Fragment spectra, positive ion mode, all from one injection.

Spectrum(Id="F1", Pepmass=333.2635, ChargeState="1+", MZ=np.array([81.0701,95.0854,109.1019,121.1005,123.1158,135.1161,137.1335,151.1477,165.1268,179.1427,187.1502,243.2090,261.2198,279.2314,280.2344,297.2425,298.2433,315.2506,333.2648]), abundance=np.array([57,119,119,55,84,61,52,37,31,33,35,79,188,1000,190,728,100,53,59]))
C18H37O5+; most likely C18H36O5 as [M+H]+. No structure assigned. Likely class: Fatty Acyls. Retention time: 4.5 min.

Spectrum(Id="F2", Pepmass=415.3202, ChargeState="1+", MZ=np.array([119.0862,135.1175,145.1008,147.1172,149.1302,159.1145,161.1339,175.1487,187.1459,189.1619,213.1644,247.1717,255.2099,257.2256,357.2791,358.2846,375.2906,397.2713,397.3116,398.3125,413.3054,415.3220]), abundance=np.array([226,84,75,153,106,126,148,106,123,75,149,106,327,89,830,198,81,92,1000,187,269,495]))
Composition C27H43O3+; not identified further. Likely class: Steroids and steroid derivatives. Retention time: 5.6 min.

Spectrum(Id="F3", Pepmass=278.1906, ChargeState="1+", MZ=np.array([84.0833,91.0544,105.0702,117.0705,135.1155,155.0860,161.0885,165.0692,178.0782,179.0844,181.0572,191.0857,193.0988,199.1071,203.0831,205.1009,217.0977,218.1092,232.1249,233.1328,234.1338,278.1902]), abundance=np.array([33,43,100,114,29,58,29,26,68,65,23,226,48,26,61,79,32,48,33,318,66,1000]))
Composition C20H24N+; not identified further. Retention time: 4.4 min.

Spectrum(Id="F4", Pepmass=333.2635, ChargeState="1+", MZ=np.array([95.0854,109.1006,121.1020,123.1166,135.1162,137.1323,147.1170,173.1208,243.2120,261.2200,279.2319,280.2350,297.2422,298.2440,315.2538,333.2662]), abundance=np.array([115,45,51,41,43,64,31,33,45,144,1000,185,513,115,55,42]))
C18H37O5+; most likely C18H36O5 as [M+H]+. No structure assigned. Retention time: 4.5 min.

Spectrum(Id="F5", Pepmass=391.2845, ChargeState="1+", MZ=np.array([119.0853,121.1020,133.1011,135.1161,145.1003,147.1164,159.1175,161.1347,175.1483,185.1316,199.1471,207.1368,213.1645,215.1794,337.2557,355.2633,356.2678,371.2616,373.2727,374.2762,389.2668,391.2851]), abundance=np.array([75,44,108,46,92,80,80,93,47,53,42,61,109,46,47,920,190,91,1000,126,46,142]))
Main product ions: 373.2727 C24H37O3+, 355.2633 C24H35O2+, 213.1645 C16H21+, 133.1011 C10H13+. Composition C24H39O4+; not identified further. Retention time: 5.3 min.

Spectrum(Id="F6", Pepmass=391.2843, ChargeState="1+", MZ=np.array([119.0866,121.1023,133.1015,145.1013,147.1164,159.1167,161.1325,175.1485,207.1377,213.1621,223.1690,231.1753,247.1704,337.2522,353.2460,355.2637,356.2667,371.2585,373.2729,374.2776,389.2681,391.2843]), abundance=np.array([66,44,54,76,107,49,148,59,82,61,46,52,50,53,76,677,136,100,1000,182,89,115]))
Main product ions: 373.2729 C24H37O3+, 355.2637 C24H35O2+, 161.1325 C12H17+, 147.1164 C11H15+. Composition C24H39O4+; not identified further. Likely class: Steroids and steroid derivatives. Retention time: 5.3 min.

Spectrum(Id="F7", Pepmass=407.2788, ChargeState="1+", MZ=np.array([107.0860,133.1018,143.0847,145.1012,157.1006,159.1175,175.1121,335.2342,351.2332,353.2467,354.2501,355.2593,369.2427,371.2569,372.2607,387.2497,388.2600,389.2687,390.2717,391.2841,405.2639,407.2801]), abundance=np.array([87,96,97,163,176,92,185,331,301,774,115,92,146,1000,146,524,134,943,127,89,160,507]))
Composition C24H39O5+; not identified further. Likely class: Steroids and steroid derivatives. Retention time: 4.5 min.

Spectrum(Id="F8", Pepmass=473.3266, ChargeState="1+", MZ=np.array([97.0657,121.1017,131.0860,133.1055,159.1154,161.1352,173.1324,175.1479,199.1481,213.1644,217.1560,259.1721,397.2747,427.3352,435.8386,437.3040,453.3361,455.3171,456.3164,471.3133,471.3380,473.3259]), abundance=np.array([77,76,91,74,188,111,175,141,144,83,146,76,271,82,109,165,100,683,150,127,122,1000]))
Composition C29H45O5+; not identified further. Retention time: 5.1 min.

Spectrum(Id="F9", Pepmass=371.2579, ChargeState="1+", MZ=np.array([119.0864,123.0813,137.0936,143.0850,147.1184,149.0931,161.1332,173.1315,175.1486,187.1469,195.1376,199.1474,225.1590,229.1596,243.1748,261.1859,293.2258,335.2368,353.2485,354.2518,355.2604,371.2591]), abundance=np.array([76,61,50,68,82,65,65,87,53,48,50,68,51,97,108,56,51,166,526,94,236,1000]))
Fragments: 353.2485 C24H33O2+, 335.2368 C24H31O+, 243.1748 C17H23O+. Composition C24H35O3+; not identified further. Retention time: 4.9 min.

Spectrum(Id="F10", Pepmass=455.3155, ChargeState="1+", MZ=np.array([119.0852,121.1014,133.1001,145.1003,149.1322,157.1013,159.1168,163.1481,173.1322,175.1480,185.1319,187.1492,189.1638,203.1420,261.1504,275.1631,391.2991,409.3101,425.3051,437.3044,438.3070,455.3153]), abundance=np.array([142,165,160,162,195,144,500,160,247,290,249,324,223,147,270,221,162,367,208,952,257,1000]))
Composition C29H43O4+; not identified further. Retention time: 5.2 min.

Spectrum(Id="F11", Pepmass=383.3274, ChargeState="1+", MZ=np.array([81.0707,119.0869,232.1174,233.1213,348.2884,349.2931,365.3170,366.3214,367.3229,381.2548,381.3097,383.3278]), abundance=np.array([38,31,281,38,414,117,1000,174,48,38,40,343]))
Peaks explained: 365.3170 C22H41N2O2+, 348.2884 C22H38NO2+. C22H43N2O3+; most likely C22H42N2O3 as [M+H]+. No structure assigned. Retention time: 4.9 min.

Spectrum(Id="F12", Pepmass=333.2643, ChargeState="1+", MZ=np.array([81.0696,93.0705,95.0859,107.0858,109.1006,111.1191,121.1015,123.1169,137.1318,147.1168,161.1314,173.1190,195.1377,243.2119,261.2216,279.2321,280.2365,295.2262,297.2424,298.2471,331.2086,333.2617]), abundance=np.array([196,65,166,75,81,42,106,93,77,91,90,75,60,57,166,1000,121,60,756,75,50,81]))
C18H37O5+; most likely C18H36O5 as [M+H]+. No structure assigned. Retention time: 4.5 min.

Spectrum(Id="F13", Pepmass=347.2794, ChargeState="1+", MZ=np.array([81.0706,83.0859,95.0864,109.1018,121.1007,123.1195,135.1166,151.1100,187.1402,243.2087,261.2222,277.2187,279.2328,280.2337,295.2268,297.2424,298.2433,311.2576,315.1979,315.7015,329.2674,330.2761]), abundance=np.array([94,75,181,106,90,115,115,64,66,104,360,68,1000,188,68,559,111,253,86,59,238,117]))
C19H39O5+; most likely C19H38O5 as [M+H]+. No structure assigned. Retention time: 5.4 min.
Possible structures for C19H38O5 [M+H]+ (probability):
  9,18-dihydroxy-10-methoxyoctadecanoic acid, COC(CCCCCCCCO)C(O)CCCCCCCC(=O)O, p=5%
  10,18-dihydroxy-9-methoxyoctadecanoic acid, COC(CCCCCCCC(=O)O)C(O)CCCCCCCCO, p=5%
  methyl 9,10,18-trihydroxyoctadecanoate, COC(=O)CCCCCCCC(O)C(O)CCCCCCCCO, p=3%
  not listed, p=87%

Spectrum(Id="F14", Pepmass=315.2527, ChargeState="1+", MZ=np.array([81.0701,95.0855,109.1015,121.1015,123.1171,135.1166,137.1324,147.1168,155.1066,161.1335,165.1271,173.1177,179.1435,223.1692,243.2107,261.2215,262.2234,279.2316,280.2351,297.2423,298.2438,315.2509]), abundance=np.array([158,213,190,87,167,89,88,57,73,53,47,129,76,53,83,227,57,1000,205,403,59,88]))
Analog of FA 18:2;O; mass difference +18.0106, +H2O. Ion formula C18H35O4+. The link is tentative. Retention time: 5.8 min.

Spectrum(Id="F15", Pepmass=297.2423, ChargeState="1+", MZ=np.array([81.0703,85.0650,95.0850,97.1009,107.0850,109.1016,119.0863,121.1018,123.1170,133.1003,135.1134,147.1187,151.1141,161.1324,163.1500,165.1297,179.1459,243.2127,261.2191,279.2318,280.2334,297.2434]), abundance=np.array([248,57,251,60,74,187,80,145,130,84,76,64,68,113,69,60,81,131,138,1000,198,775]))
Peaks explained: 279.2318 C18H31O2+, 95.0850 C7H11+, 81.0703 C6H9+. Composition C18H33O3+; not identified further. Possibly an in-source product of F14. Retention time: 5.8 min.

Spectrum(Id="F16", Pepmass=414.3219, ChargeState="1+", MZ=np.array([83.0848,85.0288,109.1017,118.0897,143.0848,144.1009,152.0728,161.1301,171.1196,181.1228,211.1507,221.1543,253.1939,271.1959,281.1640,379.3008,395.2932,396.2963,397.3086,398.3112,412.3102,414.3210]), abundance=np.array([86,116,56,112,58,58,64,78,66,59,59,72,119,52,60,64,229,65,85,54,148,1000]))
Peaks explained: 221.1543 C14H21O2+, 181.1228 C11H17O2+, 143.0848 C11H11+, 109.1017 C8H13+, 85.0288 C4H5O2+, 83.0848 C6H11+. Level 3: CAR 16:1;O | C23H43NO5 | [M+H]+. Retention time: 5.1 min.

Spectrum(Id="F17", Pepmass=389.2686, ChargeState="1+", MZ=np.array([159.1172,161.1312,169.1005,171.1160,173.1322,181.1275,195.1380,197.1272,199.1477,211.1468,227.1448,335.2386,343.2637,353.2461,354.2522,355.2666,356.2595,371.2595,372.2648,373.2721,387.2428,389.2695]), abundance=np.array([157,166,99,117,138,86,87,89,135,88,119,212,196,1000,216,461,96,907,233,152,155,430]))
Fragment formulas: 371.2595 C24H35O3+, 353.2461 C24H33O2+. Composition C24H37O4+; not identified further. Retention time: 5.1 min.

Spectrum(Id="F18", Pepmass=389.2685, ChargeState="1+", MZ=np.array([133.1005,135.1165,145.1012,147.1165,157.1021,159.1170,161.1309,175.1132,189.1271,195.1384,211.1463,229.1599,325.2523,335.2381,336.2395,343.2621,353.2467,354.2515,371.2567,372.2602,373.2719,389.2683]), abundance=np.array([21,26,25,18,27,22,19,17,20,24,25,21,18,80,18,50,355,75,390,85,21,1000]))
Composition C24H37O4+; not identified further. Likely class: Steroids and steroid derivatives. Retention time: 5.2 min.

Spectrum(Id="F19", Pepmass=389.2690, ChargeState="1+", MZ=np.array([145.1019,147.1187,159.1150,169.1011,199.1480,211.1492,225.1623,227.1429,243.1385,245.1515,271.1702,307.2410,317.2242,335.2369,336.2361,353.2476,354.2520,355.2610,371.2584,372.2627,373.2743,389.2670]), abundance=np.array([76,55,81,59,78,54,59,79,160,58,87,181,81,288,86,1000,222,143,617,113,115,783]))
Fragment formulas: 371.2584 C24H35O3+, 353.2476 C24H33O2+, 335.2369 C24H31O+, 307.2410 C23H31+, 271.1702 C18H23O2+, 243.1385 C16H19O2+. Composition C24H37O4+; not identified further. Retention time: 4.9 min.

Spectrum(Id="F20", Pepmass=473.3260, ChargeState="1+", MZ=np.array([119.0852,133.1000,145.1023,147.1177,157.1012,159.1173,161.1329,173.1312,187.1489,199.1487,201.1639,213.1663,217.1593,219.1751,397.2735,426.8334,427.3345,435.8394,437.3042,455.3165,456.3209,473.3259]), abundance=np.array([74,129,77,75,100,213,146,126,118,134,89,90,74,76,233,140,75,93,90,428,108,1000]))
Composition C29H45O5+; not identified further. Retention time: 5.1 min.

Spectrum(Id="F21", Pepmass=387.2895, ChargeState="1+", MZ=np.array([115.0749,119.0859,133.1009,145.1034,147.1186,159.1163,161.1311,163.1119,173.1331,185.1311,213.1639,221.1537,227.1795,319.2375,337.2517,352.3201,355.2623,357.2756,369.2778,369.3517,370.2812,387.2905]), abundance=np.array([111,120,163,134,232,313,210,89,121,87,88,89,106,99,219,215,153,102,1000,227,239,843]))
Composition C25H39O3+; not identified further. Retention time: 5.8 min.

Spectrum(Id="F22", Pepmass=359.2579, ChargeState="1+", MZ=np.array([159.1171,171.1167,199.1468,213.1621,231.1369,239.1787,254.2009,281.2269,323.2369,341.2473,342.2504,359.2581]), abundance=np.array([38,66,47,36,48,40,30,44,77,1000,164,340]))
Composition C23H35O3+; not identified further. Retention time: 4.8 min.

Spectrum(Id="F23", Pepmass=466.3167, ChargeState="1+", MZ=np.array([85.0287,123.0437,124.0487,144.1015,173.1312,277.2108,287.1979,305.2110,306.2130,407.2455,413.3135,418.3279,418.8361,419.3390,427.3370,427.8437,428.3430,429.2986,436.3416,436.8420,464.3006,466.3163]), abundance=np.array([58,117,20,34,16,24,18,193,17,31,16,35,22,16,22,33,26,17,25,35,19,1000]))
Composition C26H44NO6+; not identified further. Retention time: 5.1 min.

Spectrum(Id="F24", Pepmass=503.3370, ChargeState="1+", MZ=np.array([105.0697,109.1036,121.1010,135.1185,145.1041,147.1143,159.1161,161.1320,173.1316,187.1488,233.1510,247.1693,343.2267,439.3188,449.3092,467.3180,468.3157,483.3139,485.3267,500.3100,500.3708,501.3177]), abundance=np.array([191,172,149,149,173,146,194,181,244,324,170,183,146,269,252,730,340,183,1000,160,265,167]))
Main product ions: 485.3267 C30H45O5+, 467.3180 C30H43O4+, 439.3188 C29H43O3+, 187.1488 C14H19+. Composition C30H47O6+; not identified further. Retention time: 5.5 min.

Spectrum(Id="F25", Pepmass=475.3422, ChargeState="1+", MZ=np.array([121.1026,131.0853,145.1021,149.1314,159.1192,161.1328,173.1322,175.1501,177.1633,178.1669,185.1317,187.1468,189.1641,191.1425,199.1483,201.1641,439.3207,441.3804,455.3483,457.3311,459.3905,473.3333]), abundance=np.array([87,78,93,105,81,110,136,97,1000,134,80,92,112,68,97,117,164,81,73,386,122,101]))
Main product ions: 457.3311 C29H45O4+, 177.1633 C13H21+. C29H47O5+; most likely C29H46O5 as [M+H]+. No structure assigned. Retention time: 4.9 min.

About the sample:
Acquired on: maXis
Run type: pooled QC
Dataset: CalTech murine model autism study
MassIVE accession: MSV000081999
